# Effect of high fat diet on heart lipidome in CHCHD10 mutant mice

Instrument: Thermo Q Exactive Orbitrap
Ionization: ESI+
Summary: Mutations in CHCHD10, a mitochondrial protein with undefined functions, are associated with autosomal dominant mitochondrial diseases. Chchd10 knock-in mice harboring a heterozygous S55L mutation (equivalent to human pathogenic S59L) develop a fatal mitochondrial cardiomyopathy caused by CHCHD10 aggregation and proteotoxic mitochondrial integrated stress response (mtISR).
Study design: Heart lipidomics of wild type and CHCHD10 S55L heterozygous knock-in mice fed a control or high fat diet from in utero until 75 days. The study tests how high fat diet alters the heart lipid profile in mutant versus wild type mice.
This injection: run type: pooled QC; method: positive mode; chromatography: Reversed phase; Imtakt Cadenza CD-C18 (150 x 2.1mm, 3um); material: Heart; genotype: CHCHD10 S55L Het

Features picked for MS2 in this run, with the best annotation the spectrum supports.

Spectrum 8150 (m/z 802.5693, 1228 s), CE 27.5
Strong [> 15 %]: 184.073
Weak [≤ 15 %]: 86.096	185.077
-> Composition C45H82NNaO7P+; not identified further. Likely class: Glycerophospholipids. Another ion of the same compound would help confirm this.

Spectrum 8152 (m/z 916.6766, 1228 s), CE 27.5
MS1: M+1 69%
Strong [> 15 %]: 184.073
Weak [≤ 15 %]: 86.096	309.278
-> [M+H]+ of PC 46:7, C54H94NO8P (rule-based lipid annotation). Sum composition; the individual chains are not resolved.
Peak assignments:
m/z 86.096 C5H12N+

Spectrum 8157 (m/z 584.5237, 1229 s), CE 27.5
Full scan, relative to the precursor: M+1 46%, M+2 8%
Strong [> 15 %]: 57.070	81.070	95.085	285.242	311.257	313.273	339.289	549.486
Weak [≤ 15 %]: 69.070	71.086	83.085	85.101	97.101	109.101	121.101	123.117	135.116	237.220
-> [M+NH4]+ of DG 32:1, C35H66O5 (rule-based lipid annotation). Only the total of carbons and double bonds is known.
Peak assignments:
m/z 57.070 C4H9+
m/z 69.070 C5H9+
m/z 71.086 C5H11+
m/z 81.070 C6H9+
m/z 83.085 C6H11+
m/z 85.101 C6H13+
m/z 95.085 C7H11+
m/z 97.101 C7H13+
m/z 109.101 C8H13+
m/z 121.101 C9H13+
m/z 123.117 C9H15+
m/z 135.116 C10H15+
m/z 237.220 C16H29O+
m/z 285.242 C17H33O3+
m/z 311.257 C19H35O3+
m/z 313.273 C19H37O3+
m/z 339.289 C21H39O3+
m/z 549.486 C35H65O4+

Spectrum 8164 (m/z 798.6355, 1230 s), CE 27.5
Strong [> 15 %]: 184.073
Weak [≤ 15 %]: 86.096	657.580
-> Ion C46H89NO7P+, likely [M+H]+ of C46H88NO7P; structure open. Likely class: Glycerophospholipids.

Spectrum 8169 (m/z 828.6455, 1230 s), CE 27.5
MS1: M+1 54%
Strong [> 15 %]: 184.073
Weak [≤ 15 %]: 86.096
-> Best ion formula, uncertain: C47H91NO8P+.

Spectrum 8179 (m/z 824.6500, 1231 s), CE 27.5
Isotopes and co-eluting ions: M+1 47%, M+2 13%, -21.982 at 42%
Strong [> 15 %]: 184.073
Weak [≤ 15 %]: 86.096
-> [M+H]+ of PC O-40:4, C48H90NO7P.

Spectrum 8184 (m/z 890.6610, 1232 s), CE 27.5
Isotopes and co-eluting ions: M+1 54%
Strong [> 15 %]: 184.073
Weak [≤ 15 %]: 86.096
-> [M+H]+ of PC 44:6, C52H92NO8P.
Peak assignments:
m/z 86.096 C5H12N+

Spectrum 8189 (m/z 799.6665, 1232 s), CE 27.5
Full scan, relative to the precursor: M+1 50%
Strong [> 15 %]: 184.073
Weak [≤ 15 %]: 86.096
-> [M+H]+ of SM 41:2;O2, C46H91N2O6P.

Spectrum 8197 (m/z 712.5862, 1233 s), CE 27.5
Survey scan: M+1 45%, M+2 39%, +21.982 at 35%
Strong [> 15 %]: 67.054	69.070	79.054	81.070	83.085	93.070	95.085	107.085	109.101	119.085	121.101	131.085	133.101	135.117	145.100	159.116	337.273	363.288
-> Composition C45H78NO5+; not identified further. Likely class: Glycerolipids.
Peak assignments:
m/z 67.054 C5H7+
m/z 69.070 C5H9+
m/z 79.054 C6H7+
m/z 81.070 C6H9+
m/z 83.085 C6H11+
m/z 93.070 C7H9+
m/z 95.085 C7H11+
m/z 107.085 C8H11+
m/z 109.101 C8H13+
m/z 119.085 C9H11+
m/z 121.101 C9H13+
m/z 131.085 C10H11+
m/z 133.101 C10H13+
m/z 135.117 C10H15+
m/z 145.100 C11H13+
m/z 159.116 C12H15+
m/z 337.273 C21H37O3+
m/z 363.288 C23H39O3+

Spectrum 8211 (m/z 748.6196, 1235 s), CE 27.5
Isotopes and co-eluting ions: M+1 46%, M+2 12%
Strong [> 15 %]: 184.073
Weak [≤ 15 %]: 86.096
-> [M+H]+ of PC O-34:0, C42H86NO7P.

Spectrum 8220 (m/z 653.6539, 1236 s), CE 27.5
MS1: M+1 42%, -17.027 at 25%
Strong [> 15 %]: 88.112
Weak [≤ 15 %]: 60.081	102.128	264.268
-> Formula only (level 4): C41H84N2O3, [M+H]+.
Peak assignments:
m/z 60.081 C3H10N+
m/z 88.112 C5H14N+
m/z 102.128 C6H16N+

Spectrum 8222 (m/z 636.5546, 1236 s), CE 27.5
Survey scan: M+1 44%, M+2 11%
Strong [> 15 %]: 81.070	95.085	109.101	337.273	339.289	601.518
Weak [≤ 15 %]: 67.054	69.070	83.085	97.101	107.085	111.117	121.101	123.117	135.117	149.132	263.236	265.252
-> Head-group and chain ions give diacylglycerol: DG 18:1_18:2, C39H70O5, [M+NH4]+.
Peak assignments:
m/z 67.054 C5H7+
m/z 69.070 C5H9+
m/z 81.070 C6H9+
m/z 83.085 C6H11+
m/z 95.085 C7H11+
m/z 97.101 C7H13+
m/z 107.085 C8H11+
m/z 109.101 C8H13+
m/z 111.117 C8H15+
m/z 121.101 C9H13+
m/z 123.117 C9H15+
m/z 135.117 C10H15+
m/z 149.132 C11H17+
m/z 263.236 C18H31O+
m/z 265.252 C18H33O+
m/z 337.273 C21H37O3+
m/z 339.289 C21H39O3+
m/z 601.518 C39H69O4+

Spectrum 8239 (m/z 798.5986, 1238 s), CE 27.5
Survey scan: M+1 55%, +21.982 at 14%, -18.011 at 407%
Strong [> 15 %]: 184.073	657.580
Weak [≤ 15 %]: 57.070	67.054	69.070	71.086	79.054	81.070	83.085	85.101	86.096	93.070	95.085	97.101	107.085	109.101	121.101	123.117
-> Composition C45H85NO8P+; not identified further. Likely class: Glycerophospholipids.
Peak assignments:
m/z 57.070 C4H9+
m/z 71.086 C5H11+
m/z 81.070 C6H9+
m/z 85.101 C6H13+
m/z 93.070 C7H9+
m/z 95.085 C7H11+
m/z 109.101 C8H13+
m/z 657.580 C43H77O4+

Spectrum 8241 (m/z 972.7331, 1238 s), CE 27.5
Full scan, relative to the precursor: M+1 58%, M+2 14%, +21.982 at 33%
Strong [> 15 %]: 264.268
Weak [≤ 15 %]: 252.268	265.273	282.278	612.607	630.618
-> [M+H]+ of Hex2Cer 42:2;O2, C54H101NO13.
Peak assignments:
m/z 252.268 C17H34N+
m/z 264.268 C18H34N+
m/z 282.278 C18H36NO+
m/z 612.607 C42H78NO+
m/z 630.618 C42H80NO2+

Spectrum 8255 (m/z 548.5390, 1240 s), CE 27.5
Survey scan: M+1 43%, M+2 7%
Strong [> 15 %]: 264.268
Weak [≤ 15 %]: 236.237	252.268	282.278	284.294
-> Fragments are those of a ceramide. Mass fits Cer 18:1;O2/18:0, C36H71NO3, as [M+H-H2O]+. Double-bond positions are not determined.
Peak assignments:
m/z 236.237 C16H30N+
m/z 252.268 C17H34N+
m/z 264.268 C18H34N+
m/z 282.278 C18H36NO+

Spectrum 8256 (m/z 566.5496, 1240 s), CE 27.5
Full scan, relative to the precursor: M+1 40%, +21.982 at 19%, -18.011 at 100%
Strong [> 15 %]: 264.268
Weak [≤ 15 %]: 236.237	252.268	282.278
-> ceramide; Cer 18:1;O2/18:0; C36H71NO3; [M+H]+. Double-bond positions are not determined.
Peak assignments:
m/z 236.237 C16H30N+
m/z 252.268 C17H34N+
m/z 264.268 C18H34N+
m/z 282.278 C18H36NO+

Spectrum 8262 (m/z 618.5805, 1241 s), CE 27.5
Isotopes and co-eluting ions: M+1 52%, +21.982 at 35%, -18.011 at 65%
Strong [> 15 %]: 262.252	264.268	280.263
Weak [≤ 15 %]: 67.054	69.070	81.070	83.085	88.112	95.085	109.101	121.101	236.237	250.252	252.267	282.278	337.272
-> Fragments are those of a ceramide. Mass fits Cer 40:3;O2, C40H75NO3, as [M+H]+.
Peak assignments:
m/z 88.112 C5H14N+
m/z 250.252 C17H32N+
m/z 262.252 C18H32N+
m/z 264.268 C18H34N+
m/z 280.263 C18H34NO+
m/z 282.278 C18H36NO+

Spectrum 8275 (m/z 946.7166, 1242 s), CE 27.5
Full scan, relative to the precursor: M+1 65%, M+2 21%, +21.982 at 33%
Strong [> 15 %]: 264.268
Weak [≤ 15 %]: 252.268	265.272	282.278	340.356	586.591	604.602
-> Ion C52H100NO13+, likely [M+H]+ of C52H99NO13; structure open.
Peak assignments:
m/z 252.268 C17H34N+
m/z 264.268 C18H34N+
m/z 282.278 C18H36NO+
m/z 604.602 C40H78NO2+

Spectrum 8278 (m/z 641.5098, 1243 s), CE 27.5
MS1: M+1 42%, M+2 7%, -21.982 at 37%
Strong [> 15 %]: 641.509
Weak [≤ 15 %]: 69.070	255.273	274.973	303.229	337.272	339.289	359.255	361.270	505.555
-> Ion C39H70NaO5+, likely [M+Na]+ of C39H70O5; structure open.
Peak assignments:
m/z 69.070 C5H9+
m/z 303.229 C18H32NaO2+
m/z 337.272 C21H37O3+
m/z 339.289 C21H39O3+
m/z 359.255 C21H36NaO3+
m/z 361.270 C21H38NaO3+
m/z 641.509 C39H70NaO5+ (precursor)

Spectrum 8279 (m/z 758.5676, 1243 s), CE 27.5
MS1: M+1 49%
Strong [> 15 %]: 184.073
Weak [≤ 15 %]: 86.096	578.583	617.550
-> PC 34:2, C42H80NO8P, [M+H]+; phosphatidylcholine by its class-specific fragments. Sum composition; the individual chains are not resolved.
